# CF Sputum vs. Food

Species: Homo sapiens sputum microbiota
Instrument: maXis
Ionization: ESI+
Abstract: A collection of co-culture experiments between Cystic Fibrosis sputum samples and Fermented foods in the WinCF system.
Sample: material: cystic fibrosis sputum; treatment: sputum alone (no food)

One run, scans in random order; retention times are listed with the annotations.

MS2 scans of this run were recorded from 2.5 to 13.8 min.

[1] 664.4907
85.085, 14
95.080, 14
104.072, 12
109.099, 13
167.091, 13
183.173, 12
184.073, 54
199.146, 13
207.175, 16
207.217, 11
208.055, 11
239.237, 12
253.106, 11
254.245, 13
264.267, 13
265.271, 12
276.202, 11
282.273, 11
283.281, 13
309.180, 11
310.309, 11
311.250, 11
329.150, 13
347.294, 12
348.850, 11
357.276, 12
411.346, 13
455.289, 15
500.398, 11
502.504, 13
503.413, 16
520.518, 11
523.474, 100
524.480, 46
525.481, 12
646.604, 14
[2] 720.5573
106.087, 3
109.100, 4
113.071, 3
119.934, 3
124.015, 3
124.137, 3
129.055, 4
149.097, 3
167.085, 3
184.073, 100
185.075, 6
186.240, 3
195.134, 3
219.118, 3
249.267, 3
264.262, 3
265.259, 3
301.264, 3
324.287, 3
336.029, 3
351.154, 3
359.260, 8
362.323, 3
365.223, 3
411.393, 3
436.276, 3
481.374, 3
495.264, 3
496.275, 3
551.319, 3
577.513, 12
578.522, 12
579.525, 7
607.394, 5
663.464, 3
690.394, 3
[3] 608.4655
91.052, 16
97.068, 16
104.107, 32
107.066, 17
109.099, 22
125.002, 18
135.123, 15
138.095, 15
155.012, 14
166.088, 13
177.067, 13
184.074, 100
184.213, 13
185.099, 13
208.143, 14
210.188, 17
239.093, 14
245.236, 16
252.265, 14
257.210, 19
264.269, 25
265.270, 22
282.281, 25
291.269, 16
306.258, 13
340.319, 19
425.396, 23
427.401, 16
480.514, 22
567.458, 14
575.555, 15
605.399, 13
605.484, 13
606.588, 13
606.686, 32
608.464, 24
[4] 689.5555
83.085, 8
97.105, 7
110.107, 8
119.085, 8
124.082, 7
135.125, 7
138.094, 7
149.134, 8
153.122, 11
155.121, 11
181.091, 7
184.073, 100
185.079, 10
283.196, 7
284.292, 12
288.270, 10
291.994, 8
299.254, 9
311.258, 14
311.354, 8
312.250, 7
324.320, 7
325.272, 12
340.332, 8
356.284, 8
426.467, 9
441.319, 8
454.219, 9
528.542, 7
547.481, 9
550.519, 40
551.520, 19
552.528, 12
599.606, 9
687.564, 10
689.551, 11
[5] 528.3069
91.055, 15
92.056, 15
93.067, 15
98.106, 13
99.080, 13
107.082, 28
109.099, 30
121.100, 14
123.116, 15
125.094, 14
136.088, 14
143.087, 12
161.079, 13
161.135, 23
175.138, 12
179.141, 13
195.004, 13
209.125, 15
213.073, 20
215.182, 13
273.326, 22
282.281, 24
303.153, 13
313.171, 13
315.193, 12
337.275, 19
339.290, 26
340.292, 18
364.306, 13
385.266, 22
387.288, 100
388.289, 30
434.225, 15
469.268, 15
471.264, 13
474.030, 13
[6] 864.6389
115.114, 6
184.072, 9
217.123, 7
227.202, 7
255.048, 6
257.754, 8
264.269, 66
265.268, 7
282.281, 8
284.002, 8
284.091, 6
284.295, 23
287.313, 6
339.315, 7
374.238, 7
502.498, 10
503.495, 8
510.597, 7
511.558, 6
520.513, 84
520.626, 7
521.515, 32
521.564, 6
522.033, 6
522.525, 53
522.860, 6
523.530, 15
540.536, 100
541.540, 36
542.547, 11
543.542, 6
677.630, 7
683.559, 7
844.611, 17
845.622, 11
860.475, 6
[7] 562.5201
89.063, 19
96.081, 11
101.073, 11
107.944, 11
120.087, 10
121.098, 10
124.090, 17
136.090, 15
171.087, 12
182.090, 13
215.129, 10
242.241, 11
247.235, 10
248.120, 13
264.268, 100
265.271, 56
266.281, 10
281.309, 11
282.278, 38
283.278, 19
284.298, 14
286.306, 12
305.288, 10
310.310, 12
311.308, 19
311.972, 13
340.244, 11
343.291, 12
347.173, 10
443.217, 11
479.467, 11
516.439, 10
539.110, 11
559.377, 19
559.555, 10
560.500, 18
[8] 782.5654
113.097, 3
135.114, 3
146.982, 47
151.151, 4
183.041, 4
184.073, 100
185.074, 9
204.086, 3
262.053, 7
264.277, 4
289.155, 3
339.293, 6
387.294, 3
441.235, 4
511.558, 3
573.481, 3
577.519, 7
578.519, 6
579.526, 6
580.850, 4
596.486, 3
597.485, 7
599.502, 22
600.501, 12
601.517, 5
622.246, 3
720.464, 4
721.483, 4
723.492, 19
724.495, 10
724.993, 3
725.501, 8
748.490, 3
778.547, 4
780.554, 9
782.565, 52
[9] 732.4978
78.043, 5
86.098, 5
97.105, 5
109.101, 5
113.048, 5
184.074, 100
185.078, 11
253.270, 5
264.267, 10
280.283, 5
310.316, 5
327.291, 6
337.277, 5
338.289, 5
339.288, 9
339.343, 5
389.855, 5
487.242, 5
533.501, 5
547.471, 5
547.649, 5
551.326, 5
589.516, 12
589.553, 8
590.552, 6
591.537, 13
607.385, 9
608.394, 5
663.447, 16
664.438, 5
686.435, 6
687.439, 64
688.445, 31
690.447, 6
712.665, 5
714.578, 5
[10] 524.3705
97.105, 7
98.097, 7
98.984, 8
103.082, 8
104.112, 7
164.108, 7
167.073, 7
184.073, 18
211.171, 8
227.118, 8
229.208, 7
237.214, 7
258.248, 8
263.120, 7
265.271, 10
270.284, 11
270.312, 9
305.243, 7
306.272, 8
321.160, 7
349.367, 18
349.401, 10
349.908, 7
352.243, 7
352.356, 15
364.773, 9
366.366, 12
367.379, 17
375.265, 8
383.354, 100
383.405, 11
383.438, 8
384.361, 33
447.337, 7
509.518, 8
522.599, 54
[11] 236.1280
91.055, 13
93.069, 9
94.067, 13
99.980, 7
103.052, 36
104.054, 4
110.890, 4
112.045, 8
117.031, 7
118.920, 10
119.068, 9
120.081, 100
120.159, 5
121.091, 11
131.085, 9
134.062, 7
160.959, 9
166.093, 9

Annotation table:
1 (664.4907): Peaks explained: 523.474 C33H63O4+, 503.413 C32H55O4+, 207.175 C14H23O+. The ion is C35H71NO8P+. Likely class: Glycerophospholipids. RT 8.9 min.
2 (720.5573): [M+H]+ of PC 31:0, C39H78NO8P (rule-based lipid annotation). RT 12.2 min.
3 (608.4655): Fragments: 264.269 C18H34N+, 104.107 C5H14NO+. lysophosphatidylcholine; LPC 24:0; C32H66NO7P; [M+H]+. Branching and the place of the chain on the backbone are not determined. RT 10.7 min.
4 (689.5555): sphingomyelin; SM 33:1;O2; C38H77N2O6P; [M+H]+. RT 12.3 min.
5 (528.3069): Fragment formulas: 339.290 C21H39O3+, 337.275 C21H37O3+, 282.281 C18H36NO+. Lipid: LPE 22:5 (C27H46NO7P, [M+H]+). RT 6.6 min.
6 (864.6389): Assigned ions: 540.536 C34H70NO3+, 264.269 C18H34N+. Likely formula C46H89NO13 ([M+H]+, ion C46H90NO13+). RT 11.1 min.
7 (562.5201): Level 3: Cer 18:1;O2/18:2 | C36H67NO3 | [M+H]+. RT 12.1 min.
8 (782.5654): The ion is C42H82NNaO8P+. Likely class: Glycerophospholipids. RT 8.6 min.
9 (732.4978): [M+H]+ of PC O-34:8, C42H70NO7P (rule-based lipid annotation). RT 11.7 min.
10 (524.3705): Fragment formulas: 383.354 C24H47O3+, 375.265 C20H40O4P+, 352.356 C23H46NO+, 98.984 H4O4P+. The ion is C26H55NO7P+. RT 8.5 min.
11 (236.1280): Likely formula C13H17NO3 ([M+H]+, ion C13H18NO3+). RT 4.3 min.
Chance of each structure for C13H17NO3 [M+H]+: 2-(2-methylpropanoylamino)-3-phenylpropanoic acid, CC(C)C(=O)NC(Cc1ccccc1)C(=O)O (14%) | Phe-C4:0, CCCC(=O)NC(Cc1ccccc1)C(=O)O (4%) | ethyl 2-acetamido-3-phenylpropanoate, CCOC(=O)C(Cc1ccccc1)NC(C)=O (4%) | other (78%)
